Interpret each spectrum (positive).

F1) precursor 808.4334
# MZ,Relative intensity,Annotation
303.2323,10,C20H31O2+
149.1326,18,C11H17+
147.0652,17,C6H11O4+
129.0549,33,C6H9O3+
121.1015,19,C9H13+
119.0859,10,C9H11+
109.1015,12,C8H13+
107.0860,17,C8H11+
105.0704,11,C8H9+
95.0861,19,C7H11+
93.0705,24,C7H9+
85.0291,100,C4H5O2+
83.0499,13,C5H7O+
81.0706,26,C6H9+
79.0550,9,C6H7+
71.0500,64,C4H7O+
67.0551,10,C5H7+
57.0344,10,C3H5O+
-> C38H66NO17+; most likely C38H62O17 as [M+NH4]+. No structure assigned. Class: Prenol lipids. Confidence 1.00. CE 27.5.

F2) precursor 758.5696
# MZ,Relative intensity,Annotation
758.5706,2,C42H81NO8P+ precursor
184.0735,100,C5H15NO4P+
125.0001,22,C2H6O4P+
104.1076,2,
98.9847,4,H4O4P+
86.0971,32,C5H12N+
71.0738,4,
60.0817,7,C3H10N+
-> Level 3: PC 34:2 | C42H80NO8P | [M+H]+. CE 27.5.

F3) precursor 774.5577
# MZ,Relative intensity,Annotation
285.2795,6,C18H37O2+
191.0913,6,C8H15O5+
184.0737,7,
177.1125,9,C8H17O4+
147.0654,9,C6H11O4+
133.0861,20,C6H13O3+
117.0913,12,C6H13O2+
103.0759,6,C5H11O2+
103.0395,100,C4H7O3+
97.1017,6,C7H13+
89.0604,52,C4H9O2+
87.0448,19,C4H7O2+
85.1019,19,C6H13+
73.0656,10,C4H9O+
71.0864,33,C5H11+
69.0707,5,C5H9+
59.0501,12,C3H7O+
57.0708,35,C4H9+
-> C38H80NO14+; most likely C38H76O14 as [M+NH4]+. No structure assigned. Class: Carboxylic acids and derivatives. Confidence 0.98. CE 27.5.
Possible structures for C38H76O14 [M+NH4]+ (probability): 30% CCCCCCCCCCCCCCOCCOCCOCCOCCOCCOCCOCCOCCOCCOCCOCCOCC(=O)O; 5% CCCCCCCCCCOCCOCCOCCOCCOCCOCCOCCOCCOCCOCCOCCOCC(=O)OC(C)(C)C; 4% CCCCCCCCCCCCCCOCCOCCOC(=O)COCCOCCOCCOCCOCCOCCOCCOCCOCCO (in silico); 61% none of these

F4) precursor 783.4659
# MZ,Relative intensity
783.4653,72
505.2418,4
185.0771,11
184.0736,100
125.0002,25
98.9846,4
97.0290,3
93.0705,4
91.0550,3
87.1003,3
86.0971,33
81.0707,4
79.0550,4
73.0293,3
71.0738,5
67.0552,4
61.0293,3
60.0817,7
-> Not annotated. CE 27.5.

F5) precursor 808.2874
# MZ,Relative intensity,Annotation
484.1816,6,C22H30NO11+
309.0968,7,C15H17O7+
291.0865,4,C15H15O6+
176.0919,9,C7H14NO4+
165.0549,4,
158.0813,4,C7H12NO3+
147.0442,100,C9H7O2+
140.0708,5,C7H10NO2+
127.0393,2,
119.0495,21,C8H7O+
112.0397,3,
97.0290,3,
91.0549,9,C7H7+
85.0291,8,C4H5O2+
81.0343,2,
69.0343,3,
-> Composition C34H50NO21+; not identified further. Class: Cinnamic acids and derivatives. Confidence 0.94. CE 27.5.

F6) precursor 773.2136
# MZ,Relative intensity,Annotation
449.1085,13,C21H21O11+
288.0588,3,
287.0551,100,C15H11O6+
153.0184,2,
121.0288,2,
97.0290,3,
85.0291,7,C4H5O2+
-> Composition C33H41O21+; not identified further. Class: Flavonoids. Confidence 1.00. CE 27.5.

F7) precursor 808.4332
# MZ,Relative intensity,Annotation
303.2320,22,
149.1327,36,C11H17+
147.0654,33,
135.1170,16,C10H15+
129.0549,46,C6H9O3+
121.1015,43,C9H13+
119.0859,17,C9H11+
109.1017,21,C8H13+
107.0861,32,C8H11+
105.0704,19,C8H9+
95.0861,38,C7H11+
93.0705,53,C7H9+
85.0291,100,C4H5O2+
83.0499,13,C5H7O+
81.0706,48,C6H9+
79.0550,18,C6H7+
71.0500,47,C4H7O+
67.0551,14,C5H7+
-> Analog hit: a known compound | CC1OC(OC2C(CO)OC(OC3CCC4(C)C5CCC(C)(C(CO)OC6OC(CO)C(O)C(O)C6O)CC5=CCC4C3(C)C)C(O)C2O)C(O)C(O)C1O | [M+NH4]+ | delta -2.0157 | -H2. Likely C38H62O17, observed as [M+NH4]+. Treat the relationship as a lead only. CE 27.5.

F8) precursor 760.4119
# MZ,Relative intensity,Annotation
271.2422,65,C20H31+
161.1326,38,C12H17+
149.1326,39,C11H17+
147.1169,33,C11H15+
127.0392,50,C6H7O3+
121.1015,56,C9H13+
119.0859,65,C9H11+
109.1016,65,C8H13+
109.0289,68,C6H5O2+
107.0860,83,C8H11+
105.0704,65,C8H9+
95.0861,83,C7H11+
93.0705,71,C7H9+
91.0548,33,C7H7+
85.0291,32,C4H5O2+
81.0706,100,C6H9+
79.0549,34,C6H7+
67.0551,41,C5H7+
-> Ion formula probably C37H62NO15+. Confidence 0.82. CE 27.5.

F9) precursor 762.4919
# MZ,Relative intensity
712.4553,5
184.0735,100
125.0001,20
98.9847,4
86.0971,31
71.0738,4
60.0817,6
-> No confident match or formula. CE 27.5.

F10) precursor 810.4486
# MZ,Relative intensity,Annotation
287.2373,37,C20H31O+
269.2266,60,C20H29+
213.1639,34,C16H21+
159.1171,37,C12H15+
145.1014,40,C11H13+
135.1170,33,C10H15+
133.1014,37,C10H13+
121.1015,36,C9H13+
119.0859,58,C9H11+
109.1016,55,C8H13+
107.0861,60,C8H11+
105.0705,53,C8H9+
95.0862,60,C7H11+
93.0705,54,C7H9+
85.0291,100,C4H5O2+
81.0706,87,C6H9+
71.0500,59,C4H7O+
67.0551,35,C5H7+
-> Composition C38H68NO17+; not identified further. Confidence 1.00. CE 27.5.

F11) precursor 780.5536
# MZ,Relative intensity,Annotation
184.0735,100,C5H15NO4P+
125.0001,27,C2H6O4P+
104.1075,3,
98.9847,5,H4O4P+
86.0971,38,C5H12N+
71.0738,5,
60.0817,7,C3H10N+
-> [M+H]+ of PC 36:5, C44H78NO8P (rule-based lipid annotation). CE 27.5.

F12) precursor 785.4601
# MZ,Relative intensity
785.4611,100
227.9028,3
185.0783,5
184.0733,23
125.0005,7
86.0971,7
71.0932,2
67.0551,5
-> Unassigned. CE 27.5.

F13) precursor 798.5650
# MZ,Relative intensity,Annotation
780.5557,4,C44H79NO8P+ (loss of H2O)
184.0735,100,C5H15NO4P+
125.0001,24,C2H6O4P+
104.1075,3,
98.9848,5,H4O4P+
86.0971,35,C5H12N+
71.0737,4,
60.0817,6,C3H10N+
-> [M+H]+ of PC 36:4;O, C44H80NO9P. Confidence 0.95. CE 27.5.

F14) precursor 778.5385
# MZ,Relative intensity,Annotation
184.0735,100,C5H15NO4P+
125.0001,22,C2H6O4P+
104.1075,2,
98.9847,4,H4O4P+
86.0971,31,C5H12N+
71.0738,4,
60.0817,6,C3H10N+
-> Fragments are those of a phosphatidylcholine. Mass fits PC 36:6, C44H76NO8P, as [M+H]+. CE 27.5.

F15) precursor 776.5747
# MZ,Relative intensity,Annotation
257.2477,7,C16H33O2+
221.1385,4,
184.0737,5,
177.1124,21,C8H17O4+
169.1950,4,C12H25+
133.0861,52,C6H13O3+
117.0914,10,C6H13O2+
99.1174,4,
97.1017,4,C7H13+
89.0604,100,C4H9O2+
87.0448,13,C4H7O2+
85.1019,16,C6H13+
81.0706,5,C6H9+
79.0550,4,C6H7+
73.0656,11,C4H9O+
71.0864,26,C5H11+
67.0551,4,
57.0708,32,C4H9+
-> C38H82NO14+; most likely C38H78O14 as [M+NH4]+. No structure assigned. Class: Organooxygen compounds. Confidence 0.91. CE 27.5.
Possible structures for C38H78O14 [M+NH4]+ (probability): 47% CCCCCCCCCCCCOCCOCCOCCOCCOCCOCCOCCOCCOCCOCCOCCOCCOCCO; 53% none of these

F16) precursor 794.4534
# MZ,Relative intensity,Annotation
271.2421,24,C20H31+
161.1326,16,C12H17+
159.1171,18,C12H15+
149.1327,18,C11H17+
147.1169,15,C11H15+
129.0549,31,C6H9O3+
121.1015,27,C9H13+
119.0859,33,C9H11+
109.1016,30,C8H13+
107.0860,37,C8H11+
105.0704,30,C8H9+
95.0861,40,C7H11+
93.0705,30,C7H9+
91.0548,17,C7H7+
85.0291,100,C4H5O2+
81.0706,47,C6H9+
71.0500,68,C4H7O+
67.0551,20,C5H7+
-> C38H68NO16+; most likely C38H64O16 as [M+NH4]+. No structure assigned. Class: Prenol lipids. Confidence 0.99. CE 27.5.

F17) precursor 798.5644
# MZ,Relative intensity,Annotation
780.5549,3,
184.0735,100,C5H15NO4P+
125.0001,21,C2H6O4P+
104.1074,2,
98.9847,4,H4O4P+
86.0971,31,C5H12N+
71.0738,4,
60.0817,6,C3H10N+
-> [M+H]+ of PC 36:4;O, C44H80NO9P. Confidence 0.95. CE 27.5.

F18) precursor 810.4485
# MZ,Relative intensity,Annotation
269.2265,36,C20H29+
147.1170,28,C11H15+
145.1015,31,C11H13+
133.1015,34,C10H13+
121.1015,29,C9H13+
119.0859,52,C9H11+
109.1017,28,C8H13+
107.0860,45,C8H11+
105.0704,55,C8H9+
95.0862,41,C7H11+
93.0705,60,C7H9+
91.0549,33,C7H7+
85.0291,100,C4H5O2+
81.0706,71,C6H9+
79.0550,34,C6H7+
71.0500,61,C4H7O+
70.0659,29,
67.0551,29,C5H7+
-> Composition C38H68NO17+; not identified further. Class: Prenol lipids. Confidence 1.00. CE 27.5.

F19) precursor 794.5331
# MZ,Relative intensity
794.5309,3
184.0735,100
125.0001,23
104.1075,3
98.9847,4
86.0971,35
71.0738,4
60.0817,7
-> No annotation. CE 27.5.

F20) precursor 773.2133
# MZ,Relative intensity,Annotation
449.1086,12,C21H21O11+
288.0587,3,
287.0552,100,C15H11O6+
153.0185,3,
121.0287,2,
97.0291,2,
91.0396,3,
85.0291,6,C4H5O2+
61.0293,4,
-> Composition C33H41O21+; not identified further. Class: Flavonoids. Confidence 1.00. CE 27.5.

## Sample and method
Organism listed for the study: Lycium chinense
MS platform: Q Exactive
Study: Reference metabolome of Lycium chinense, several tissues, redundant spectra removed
